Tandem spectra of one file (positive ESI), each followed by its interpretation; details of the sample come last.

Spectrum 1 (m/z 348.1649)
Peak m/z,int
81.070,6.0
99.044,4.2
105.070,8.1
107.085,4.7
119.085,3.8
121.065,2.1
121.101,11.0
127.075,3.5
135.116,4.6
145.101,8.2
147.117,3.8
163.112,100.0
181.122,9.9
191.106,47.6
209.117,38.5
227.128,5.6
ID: C15H26NO8+; most likely C15H22O8 as [M+NH4]+. No structure assigned. It comes off at 381 s.
Annotated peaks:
  m/z 81.070 C6H9+
  m/z 99.044 C5H7O2+
  m/z 105.070 C8H9+
  m/z 107.085 C8H11+
  m/z 121.101 C9H13+
  m/z 135.116 C10H15+
  m/z 145.101 C11H13+
  m/z 163.112 C11H15O+
  m/z 181.122 C11H17O2+
  m/z 191.106 C12H15O2+
  m/z 209.117 C12H17O3+
  m/z 227.128 C12H19O4+

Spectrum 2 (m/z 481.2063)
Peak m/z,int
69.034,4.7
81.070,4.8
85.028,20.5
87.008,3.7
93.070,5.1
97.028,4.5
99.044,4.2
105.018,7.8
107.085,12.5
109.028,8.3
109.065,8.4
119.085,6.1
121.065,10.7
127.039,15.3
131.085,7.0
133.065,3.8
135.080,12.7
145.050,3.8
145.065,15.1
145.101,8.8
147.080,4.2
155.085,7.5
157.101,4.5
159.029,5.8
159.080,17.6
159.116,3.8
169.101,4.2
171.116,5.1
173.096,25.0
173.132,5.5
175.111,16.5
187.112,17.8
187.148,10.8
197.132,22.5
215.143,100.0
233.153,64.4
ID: Composition C24H33O10+; not identified further. Class: Prenol lipids. It comes off at 382 s.
Annotated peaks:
  m/z 69.034 C4H5O+
  m/z 81.070 C6H9+
  m/z 85.028 C4H5O2+
  m/z 93.070 C7H9+
  m/z 97.028 C5H5O2+
  m/z 99.044 C5H7O2+
  m/z 105.018 C3H5O4+
  m/z 107.085 C8H11+
  m/z 109.028 C6H5O2+
  m/z 109.065 C7H9O+
  m/z 119.085 C9H11+
  m/z 121.065 C8H9O+
  m/z 127.039 C6H7O3+
  m/z 131.085 C10H11+
  m/z 135.080 C9H11O+
  m/z 145.065 C10H9O+
  m/z 145.101 C11H13+
  m/z 147.080 C10H11O+
  m/z 155.085 C12H11+
  m/z 157.101 C12H13+
  m/z 159.029 C6H7O5+
  m/z 159.080 C11H11O+
  m/z 169.101 C13H13+
  m/z 171.116 C13H15+
  m/z 173.096 C12H13O+
  m/z 173.132 C13H17+
  m/z 175.111 C12H15O+
  m/z 187.112 C13H15O+
  m/z 187.148 C14H19+
  m/z 197.132 C15H17+
  m/z 215.143 C15H19O+
  m/z 233.153 C15H21O2+

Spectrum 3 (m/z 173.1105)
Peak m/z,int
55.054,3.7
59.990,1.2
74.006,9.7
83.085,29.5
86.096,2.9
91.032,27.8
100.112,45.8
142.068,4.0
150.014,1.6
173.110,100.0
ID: C8H17N2S+; most likely C8H16N2S as [M+H]+. No structure assigned. Class: Thioureas. It comes off at 392 s.
Annotated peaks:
  m/z 55.054 C4H7+
  m/z 74.006 C2H4NS+
  m/z 83.085 C6H11+
  m/z 86.096 C5H12N+
  m/z 91.032 C2H7N2S+
  m/z 100.112 C6H14N+
  m/z 142.068 C7H12NS+
  m/z 173.110 C8H17N2S+ (precursor)
Ranked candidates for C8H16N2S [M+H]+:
  1-cyclohexyl-3-methylthiourea, CNC(=S)NC1CCCCC1, p=0.44
  none of these, p=0.56

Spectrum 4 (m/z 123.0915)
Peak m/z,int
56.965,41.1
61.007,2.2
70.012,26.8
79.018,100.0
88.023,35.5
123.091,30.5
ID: No annotation. It comes off at 395 s.

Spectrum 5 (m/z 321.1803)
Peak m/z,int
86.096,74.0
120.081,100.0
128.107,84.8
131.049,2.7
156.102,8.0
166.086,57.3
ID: C17H25N2O4+; most likely C17H24N2O4 as [M+H]+. No structure assigned. Class: Carboxylic acids and derivatives. It comes off at 400 s.
Annotated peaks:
  m/z 86.096 C5H12N+
  m/z 120.081 C8H10N+
  m/z 128.107 C7H14NO+
  m/z 156.102 C8H14NO2+
  m/z 166.086 C9H12NO2+
Ranked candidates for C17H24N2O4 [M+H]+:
  CC(=O)NC(CC(C)C)C(=O)NC(Cc1ccccc1)C(=O)O, p=0.20
  CCC(C)C(NC(C)=O)C(=O)NC(Cc1ccccc1)C(=O)O (in silico), p=0.16
  none of these, p=0.64

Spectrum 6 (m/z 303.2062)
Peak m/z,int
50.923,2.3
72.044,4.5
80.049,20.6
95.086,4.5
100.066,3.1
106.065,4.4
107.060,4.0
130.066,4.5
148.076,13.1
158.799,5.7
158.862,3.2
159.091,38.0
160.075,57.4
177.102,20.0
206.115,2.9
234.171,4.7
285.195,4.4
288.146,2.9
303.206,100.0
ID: C18H27N2O2+; most likely C18H26N2O2 as [M+H]+. No structure assigned. It comes off at 404 s.
Annotated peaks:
  m/z 72.044 C3H6NO+
  m/z 80.049 C5H6N+
  m/z 95.086 C7H11+
  m/z 106.065 C7H8N+
  m/z 107.060 C6H7N2+
  m/z 130.066 C9H8N+
  m/z 148.076 C9H10NO+
  m/z 159.091 C10H11N2+
  m/z 160.075 C10H10NO+
  m/z 177.102 C10H13N2O+
  m/z 285.195 C18H25N2O+
  m/z 303.206 C18H27N2O2+ (precursor)
Ranked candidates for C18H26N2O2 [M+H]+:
  CCCCCCCC(=O)N1CCC(=O)CC1c1cccnc1 (in silico), p=0.14
  CCCCCCCC(=O)N1CC2OC2CC1c1cccnc1 (in silico), p=0.03
  none of these, p=0.83

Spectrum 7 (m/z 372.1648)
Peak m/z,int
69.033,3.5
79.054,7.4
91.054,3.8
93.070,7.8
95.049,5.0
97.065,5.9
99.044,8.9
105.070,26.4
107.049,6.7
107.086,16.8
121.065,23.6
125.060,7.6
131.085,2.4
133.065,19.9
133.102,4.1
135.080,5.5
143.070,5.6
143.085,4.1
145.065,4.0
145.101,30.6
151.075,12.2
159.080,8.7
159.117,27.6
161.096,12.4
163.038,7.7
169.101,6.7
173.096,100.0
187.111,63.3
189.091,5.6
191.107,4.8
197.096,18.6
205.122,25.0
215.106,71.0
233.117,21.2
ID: C17H26NO8+; most likely C17H22O8 as [M+NH4]+. No structure assigned. It comes off at 408 s.
Annotated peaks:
  m/z 79.054 C6H7+
  m/z 93.070 C7H9+
  m/z 95.049 C6H7O+
  m/z 97.065 C6H9O+
  m/z 99.044 C5H7O2+
  m/z 105.070 C8H9+
  m/z 107.049 C7H7O+
  m/z 107.086 C8H11+
  m/z 121.065 C8H9O+
  m/z 125.060 C7H9O2+
  m/z 133.065 C9H9O+
  m/z 133.102 C10H13+
  m/z 135.080 C9H11O+
  m/z 143.070 C7H11O3+
  m/z 143.085 C11H11+
  m/z 145.101 C11H13+
  m/z 151.075 C9H11O2+
  m/z 159.080 C11H11O+
  m/z 159.117 C12H15+
  m/z 161.096 C11H13O+
  m/z 163.038 C9H7O3+
  m/z 169.101 C13H13+
  m/z 173.096 C12H13O+
  m/z 187.111 C13H15O+
  m/z 189.091 C12H13O2+
  m/z 191.107 C12H15O2+
  m/z 197.096 C14H13O+
  m/z 205.122 C13H17O2+
  m/z 215.106 C14H15O2+
  m/z 233.117 C14H17O3+

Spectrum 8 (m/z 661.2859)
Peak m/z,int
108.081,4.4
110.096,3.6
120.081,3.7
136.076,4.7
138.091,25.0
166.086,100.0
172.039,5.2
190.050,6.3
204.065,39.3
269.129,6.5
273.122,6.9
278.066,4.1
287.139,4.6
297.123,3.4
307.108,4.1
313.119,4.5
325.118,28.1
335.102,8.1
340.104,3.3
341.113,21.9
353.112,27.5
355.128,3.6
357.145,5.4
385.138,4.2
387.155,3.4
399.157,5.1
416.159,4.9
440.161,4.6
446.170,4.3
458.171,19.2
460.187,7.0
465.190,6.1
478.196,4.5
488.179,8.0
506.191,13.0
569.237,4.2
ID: C35H41N4O9+; most likely C35H40N4O9 as [M+H]+. No structure assigned. It comes off at 409 s.
Annotated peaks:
  m/z 108.081 C7H10N+
  m/z 136.076 C8H10NO+
  m/z 138.091 C8H12NO+
  m/z 166.086 C9H12NO2+
  m/z 172.039 C10H6NO2+
  m/z 190.050 C10H8NO3+
  m/z 204.065 C11H10NO3+
  m/z 269.129 C16H17N2O2+
  m/z 273.122 C15H17N2O3+
  m/z 278.066 C13H12NO6+
  m/z 287.139 C16H19N2O3+
  m/z 307.108 C18H15N2O3+
  m/z 313.119 C17H17N2O4+
  m/z 325.118 C18H17N2O4+
  m/z 335.102 C19H15N2O4+
  m/z 341.113 C18H17N2O5+
  m/z 353.112 C19H17N2O5+
  m/z 385.138 C20H21N2O6+
  m/z 416.159 C24H22N3O4+
  m/z 440.161 C26H22N3O4+
  m/z 446.170 C25H24N3O5+
  m/z 458.171 C26H24N3O5+
  m/z 460.187 C26H26N3O5+
  m/z 465.190 C27H29O7+
  m/z 478.196 C26H28N3O6+
  m/z 506.191 C27H28N3O7+
  m/z 569.237 C32H33N4O6+

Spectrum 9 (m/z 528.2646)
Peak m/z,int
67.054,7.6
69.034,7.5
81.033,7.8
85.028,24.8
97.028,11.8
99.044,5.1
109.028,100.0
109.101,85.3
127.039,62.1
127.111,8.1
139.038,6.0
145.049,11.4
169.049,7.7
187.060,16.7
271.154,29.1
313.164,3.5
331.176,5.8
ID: C22H42NO13+; most likely C22H38O13 as [M+NH4]+. No structure assigned. Class: Saccharolipids. It comes off at 411 s.
Annotated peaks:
  m/z 67.054 C5H7+
  m/z 69.034 C4H5O+
  m/z 81.033 C5H5O+
  m/z 85.028 C4H5O2+
  m/z 97.028 C5H5O2+
  m/z 99.044 C5H7O2+
  m/z 109.028 C6H5O2+
  m/z 109.101 C8H13+
  m/z 127.039 C6H7O3+
  m/z 127.111 C8H15O+
  m/z 139.038 C7H7O3+
  m/z 145.049 C6H9O4+
  m/z 169.049 C8H9O4+
  m/z 187.060 C8H11O5+
  m/z 271.154 C14H23O5+

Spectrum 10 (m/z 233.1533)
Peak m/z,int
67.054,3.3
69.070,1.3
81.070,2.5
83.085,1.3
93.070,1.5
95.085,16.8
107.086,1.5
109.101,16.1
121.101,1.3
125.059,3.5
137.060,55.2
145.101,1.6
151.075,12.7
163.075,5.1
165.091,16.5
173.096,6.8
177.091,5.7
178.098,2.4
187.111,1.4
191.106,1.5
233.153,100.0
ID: C15H21O2+; most likely C15H20O2 as [M+H]+. No structure assigned. It comes off at 412 s.
Annotated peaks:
  m/z 67.054 C5H7+
  m/z 81.070 C6H9+
  m/z 95.085 C7H11+
  m/z 109.101 C8H13+
  m/z 125.059 C7H9O2+
  m/z 137.060 C8H9O2+
  m/z 151.075 C9H11O2+
  m/z 163.075 C10H11O2+
  m/z 165.091 C10H13O2+
  m/z 173.096 C12H13O+
  m/z 177.091 C11H13O2+
  m/z 233.153 C15H21O2+ (precursor)

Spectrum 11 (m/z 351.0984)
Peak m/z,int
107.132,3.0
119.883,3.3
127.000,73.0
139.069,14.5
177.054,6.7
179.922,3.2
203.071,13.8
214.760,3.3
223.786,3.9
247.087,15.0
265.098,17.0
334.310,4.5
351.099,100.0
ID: No confident match or formula. It comes off at 414 s.

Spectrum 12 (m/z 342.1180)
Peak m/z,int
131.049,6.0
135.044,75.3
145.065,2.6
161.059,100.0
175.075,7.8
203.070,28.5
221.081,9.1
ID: Composition C15H20NO8+; not identified further. It comes off at 415 s.
Annotated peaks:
  m/z 131.049 C9H7O+
  m/z 135.044 C8H7O2+
  m/z 161.059 C10H9O2+
  m/z 175.075 C11H11O2+
  m/z 203.070 C12H11O3+
  m/z 221.081 C12H13O4+

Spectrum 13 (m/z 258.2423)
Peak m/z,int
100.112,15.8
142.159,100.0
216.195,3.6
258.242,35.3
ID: C15H32NO2+; most likely C15H31NO2 as [M+H]+. No structure assigned. It comes off at 417 s.
Annotated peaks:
  m/z 100.112 C6H14N+
  m/z 142.159 C9H20N+
  m/z 258.242 C15H32NO2+ (precursor)

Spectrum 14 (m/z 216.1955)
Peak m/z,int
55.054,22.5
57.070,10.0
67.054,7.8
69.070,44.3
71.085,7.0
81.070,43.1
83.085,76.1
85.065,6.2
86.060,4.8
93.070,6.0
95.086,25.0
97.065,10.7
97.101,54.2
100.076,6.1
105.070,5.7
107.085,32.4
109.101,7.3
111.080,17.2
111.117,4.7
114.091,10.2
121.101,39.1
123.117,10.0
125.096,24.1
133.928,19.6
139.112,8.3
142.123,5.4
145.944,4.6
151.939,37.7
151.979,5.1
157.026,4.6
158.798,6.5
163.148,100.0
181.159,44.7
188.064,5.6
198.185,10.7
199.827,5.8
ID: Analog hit: 12-Hydroxy lauric acid | O=C(O)CCCCCCCCCCCO | [M+H]+ | delta -0.9840 | +HN -O. 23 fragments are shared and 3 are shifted. Formula C12H25NO2, [M+H]+. Most simply O replaced by NH (such as acid to amide), position undetermined. Treat the relationship as a lead only. It comes off at 423 s.
Annotated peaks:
  m/z 55.054 C4H7+
  m/z 57.070 C4H9+
  m/z 67.054 C5H7+
  m/z 69.070 C5H9+
  m/z 71.085 C5H11+
  m/z 81.070 C6H9+
  m/z 83.085 C6H11+
  m/z 85.065 C5H9O+
  m/z 93.070 C7H9+
  m/z 95.086 C7H11+
  m/z 97.065 C6H9O+
  m/z 97.101 C7H13+
  m/z 100.076 C5H10NO+
  m/z 107.085 C8H11+
  m/z 109.101 C8H13+
  m/z 111.080 C7H11O+
  m/z 111.117 C8H15+
  m/z 114.091 C6H12NO+
  m/z 121.101 C9H13+
  m/z 123.117 C9H15+
  m/z 139.112 C9H15O+
  m/z 163.148 C12H19+
  m/z 181.159 C12H21O+
  m/z 198.185 C12H24NO+

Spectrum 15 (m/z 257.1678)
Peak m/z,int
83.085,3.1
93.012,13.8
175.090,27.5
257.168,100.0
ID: C13H25N2OS+; most likely C13H24N2OS as [M+H]+. No structure assigned. It comes off at 425 s.
Annotated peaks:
  m/z 83.085 C6H11+
  m/z 175.090 C7H15N2OS+
  m/z 257.168 C13H25N2OS+ (precursor)

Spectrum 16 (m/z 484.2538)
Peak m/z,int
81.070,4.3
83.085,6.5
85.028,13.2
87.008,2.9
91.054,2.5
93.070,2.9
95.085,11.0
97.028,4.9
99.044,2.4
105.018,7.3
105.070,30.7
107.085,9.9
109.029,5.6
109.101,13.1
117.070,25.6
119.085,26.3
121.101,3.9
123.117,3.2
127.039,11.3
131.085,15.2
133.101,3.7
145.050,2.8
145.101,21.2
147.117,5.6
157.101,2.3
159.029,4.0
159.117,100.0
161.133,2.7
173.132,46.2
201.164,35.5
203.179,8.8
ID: C24H38NO9+; most likely C24H34O9 as [M+NH4]+. No structure assigned. It comes off at 428 s.
Annotated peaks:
  m/z 81.070 C6H9+
  m/z 83.085 C6H11+
  m/z 85.028 C4H5O2+
  m/z 95.085 C7H11+
  m/z 97.028 C5H5O2+
  m/z 105.018 C3H5O4+
  m/z 105.070 C8H9+
  m/z 107.085 C8H11+
  m/z 109.029 C6H5O2+
  m/z 109.101 C8H13+
  m/z 117.070 C9H9+
  m/z 119.085 C9H11+
  m/z 127.039 C6H7O3+
  m/z 131.085 C10H11+
  m/z 145.101 C11H13+
  m/z 147.117 C11H15+
  m/z 159.029 C6H7O5+
  m/z 159.117 C12H15+
  m/z 173.132 C13H17+
  m/z 201.164 C15H21+
  m/z 203.179 C15H23+

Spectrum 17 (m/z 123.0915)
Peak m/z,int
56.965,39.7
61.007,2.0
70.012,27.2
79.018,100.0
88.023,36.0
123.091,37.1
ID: Unassigned. It comes off at 437 s.

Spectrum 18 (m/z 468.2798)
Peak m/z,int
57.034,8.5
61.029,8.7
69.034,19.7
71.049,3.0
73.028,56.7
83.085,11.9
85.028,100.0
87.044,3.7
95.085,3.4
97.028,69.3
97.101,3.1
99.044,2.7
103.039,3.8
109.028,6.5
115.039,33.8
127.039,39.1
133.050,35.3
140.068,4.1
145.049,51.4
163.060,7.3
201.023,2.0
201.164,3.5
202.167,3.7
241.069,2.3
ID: C21H42NO10+; most likely C21H38O10 as [M+NH4]+. No structure assigned. It comes off at 437 s.
Annotated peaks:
  m/z 57.034 C3H5O+
  m/z 61.029 C2H5O2+
  m/z 69.034 C4H5O+
  m/z 73.028 C3H5O2+
  m/z 83.085 C6H11+
  m/z 85.028 C4H5O2+
  m/z 97.028 C5H5O2+
  m/z 109.028 C6H5O2+
  m/z 115.039 C5H7O3+
  m/z 127.039 C6H7O3+
  m/z 133.050 C5H9O4+
  m/z 145.049 C6H9O4+
  m/z 163.060 C6H11O5+

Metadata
Organism or sample type: Nicotiana benthamiana
MS platform: Q Exactive
Treatment: fed cinnamic acid-d6
Genotype: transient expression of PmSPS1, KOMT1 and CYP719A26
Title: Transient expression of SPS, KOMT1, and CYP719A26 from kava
